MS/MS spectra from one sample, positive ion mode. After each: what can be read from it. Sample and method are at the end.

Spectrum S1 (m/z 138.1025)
56.050(3%) C3H6N+ (C4H6N2 lost), 57.045(2%) C2H5N2+ (C5H7N lost), 70.065(2%) C4H8N+ (C3H4N2 lost), 72.937(3%), 80.050(2%) C5H6N+ (C2H6N2 lost),
95.060(2%) C5H7N2+ (C2H5N lost), 96.081(3%) C6H10N+ (CH2N2 lost), 97.076(8%) C5H9N2+ (C2H3N lost), 98.060(2%), 98.096(3%) C6H12N+ (CN2 lost),
111.092(4%) C6H11N2+ (HCN lost), 113.964(2%), 121.076(5%) C7H9N2+ (NH3 lost), 138.102(100%) C7H12N3+ (precursor)
-> The ion is C7H12N3+. RT 11.7 min.

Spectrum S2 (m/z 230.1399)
58.066(22%) C3H8N+ (C9H8N4 lost), 62.061(4%), 107.060(2%) C6H7N2+ (C6H9N3 lost), 124.087(4%) C6H10N3+ (C6H6N2 lost), 148.087(19%) C8H10N3+ (C4H6N2 lost),
149.071(2%), 149.083(3%) C7H9N4+ (C5H7N lost), 172.087(3%) C10H10N3+ (C2H6N2 lost), 188.118(1%) C11H14N3+ (CH2N2 lost), 189.114(11%) C10H13N4+ (C2H3N lost),
190.122(1%), 212.238(1%), 213.114(3%) C12H13N4+ (NH3 lost), 230.141(100%) C12H16N5+ (precursor)
-> The ion is C12H16N5+. Likely class: Diazines. RT 11.8 min.

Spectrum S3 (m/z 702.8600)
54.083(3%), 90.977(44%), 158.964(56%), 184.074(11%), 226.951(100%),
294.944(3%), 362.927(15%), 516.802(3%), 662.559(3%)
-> Unknown. RT 11.8 min.

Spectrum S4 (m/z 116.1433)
56.050(2%), 70.065(2%), 71.086(1%), 72.056(3%), 72.081(5%) C4H10N+ (C3H8 lost),
73.076(1%), 74.060(1%), 74.097(54%) C4H12N+ (C3H6 lost), 75.100(3%), 81.070(2%),
85.040(1%), 98.071(4%), 98.096(20%), 116.143(100%) C7H18N+ (precursor)
-> Ion C7H18N+, likely [M+H]+ of C7H17N; structure open. Likely class: Organonitrogen compounds. RT 11.8 min.
Possible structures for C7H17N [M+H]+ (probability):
  0.10 N,N-diethylpropan-2-amine, CCN(CC)C(C)C
  0.06 CCCN(CC)CC
  0.84 not listed

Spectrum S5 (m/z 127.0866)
58.066(17%) C3H8N+ (C3H3NO lost), 59.061(63%) C2H7N2+ (C4H4O lost), 60.045(7%) C2H6NO+ (C4H5N lost), 68.050(13%) C4H6N+ (C2H5NO lost), 69.034(22%) C4H5O+ (C2H6N2 lost),
72.081(10%) C4H10N+ (C2HNO lost), 84.081(7%) C5H10N+ (HNCO lost), 85.040(8%) C3H5N2O+ (C3H6 lost), 85.076(100%) C4H9N2+ (C2H2O lost), 86.060(10%) C4H8NO+ (C2H3N lost),
86.097(10%), 99.092(8%) C5H11N2+ (CO lost), 109.076(11%) C6H9N2+ (H2O lost), 127.087(92%) C6H11N2O+ (precursor)
-> The ion is C6H11N2O+. RT 11.8 min.

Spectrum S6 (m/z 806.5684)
60.081(3%), 72.958(3%), 77.056(2%), 79.894(3%), 84.080(2%),
86.097(13%) C5H12N+, 90.977(14%), 125.001(2%), 158.965(6%), 184.073(100%) C5H15NO4P+,
226.952(5%), 426.244(3%), 458.939(3%)
-> [M+H]+ of PC 38:6, C46H80NO8P (rule-based lipid annotation). Only the total of carbons and double bonds is known. RT 11.8 min.

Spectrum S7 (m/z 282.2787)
55.055(17%) C4H7+, 57.070(22%) C4H9+, 60.045(22%) C2H6NO+, 69.070(32%) C5H9+, 71.086(18%) C5H11+,
83.086(34%) C6H11+ (C12H25NO lost), 90.977(13%), 97.101(26%) C7H13+ (C11H23NO lost), 111.117(11%) C8H15+ (C10H21NO lost), 231.901(17%),
236.880(10%), 240.268(60%) C16H34N+ (C2H2O lost), 241.886(10%), 282.279(100%) C18H36NO+ (precursor)
-> The ion is C18H36NO+. RT 11.8 min.
Possible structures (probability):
  0.09 CCCCCCC=CCCCCCCCCNC(C)=O as [M+H]+ (in silico)
  0.03 N-[(2S,3R)-3-hydroxyhexadecan-2-yl]acetamide, CCCCCCCCCCCCCC(O)C(C)NC(C)=O as [M+H-H2O]+
  0.88 not listed

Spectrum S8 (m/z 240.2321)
55.055(15%) C4H7+ (C11H23NO lost), 57.070(8%) C4H9+ (C11H21NO lost), 58.066(9%) C3H8N+ (C12H22O lost), 60.045(30%) C2H6NO+ (C13H24 lost), 69.070(34%) C5H9+ (C10H21NO lost),
83.086(20%) C6H11+ (C9H19NO lost), 90.977(51%), 97.101(26%) C7H13+ (C8H17NO lost), 111.117(29%) C8H15+ (C7H15NO lost), 125.133(8%) C9H17+ (C6H13NO lost),
126.128(15%) C8H16N+ (C7H14O lost), 167.155(21%), 198.222(58%) C13H28N+ (C2H2O lost), 240.231(100%) C15H30NO+ (precursor)
-> The ion is C15H30NO+. RT 11.8 min.

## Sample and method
Species: Mus musculus
MS platform: Q Exactive
Preparation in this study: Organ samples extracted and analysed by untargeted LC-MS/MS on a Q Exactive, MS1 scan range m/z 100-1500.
Run details: sex: female; material: lung
Study: ABX 3D Mouse Plates 22-28
Accession: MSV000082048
